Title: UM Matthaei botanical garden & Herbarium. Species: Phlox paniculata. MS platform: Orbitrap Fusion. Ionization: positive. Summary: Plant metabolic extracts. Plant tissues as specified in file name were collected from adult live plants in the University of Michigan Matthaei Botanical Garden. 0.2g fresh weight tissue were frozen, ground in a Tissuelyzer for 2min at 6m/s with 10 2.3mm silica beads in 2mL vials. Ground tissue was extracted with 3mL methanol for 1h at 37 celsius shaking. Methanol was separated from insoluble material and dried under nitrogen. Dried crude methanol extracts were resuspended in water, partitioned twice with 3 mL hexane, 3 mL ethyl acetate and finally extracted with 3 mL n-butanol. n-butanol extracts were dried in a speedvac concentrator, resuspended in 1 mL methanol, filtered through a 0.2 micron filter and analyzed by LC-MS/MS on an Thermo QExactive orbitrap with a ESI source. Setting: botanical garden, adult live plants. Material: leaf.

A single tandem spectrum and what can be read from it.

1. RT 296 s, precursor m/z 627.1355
Masse 205.0471 Int. 3.4
Masse 463.1023 Int. 3.8
Masse 465.0842 Int. 6.5 (C24H17O10+)
Masse 477.0818 Int. 100.0 (C25H17O10+)
Masse 489.0826 Int. 5.2 (C26H17O10+)
Masse 507.0928 Int. 87.7 (C26H19O11+)
Masse 517.1158 Int. 9.9 (C28H21O10+)
Masse 531.0929 Int. 67.1 (C28H19O11+ (loss of C2H8O4))
Masse 543.0922 Int. 10.3 (C29H19O11+ (loss of CH8O4))
Masse 545.1082 Int. 4.4 (C29H21O11+ (loss of CH6O4))
Masse 555.0937 Int. 10.4 (C30H19O11+ (loss of H8O4))
Masse 561.1033 Int. 24.3 (C29H21O12+ (loss of CH6O3))
Masse 573.1033 Int. 33.3 (C30H21O12+ (loss of 3 H2O))
Masse 591.1141 Int. 33.6 (C30H23O13+ (loss of 2 H2O))
Masse 609.1257 Int. 18.4 (C30H25O14+ (loss of H2O))
Masse 627.1354 Int. 3.1 (C30H27O15+ precursor)
Identity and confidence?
Tentative composition C30H27O15+. Estimated probability 0.79.
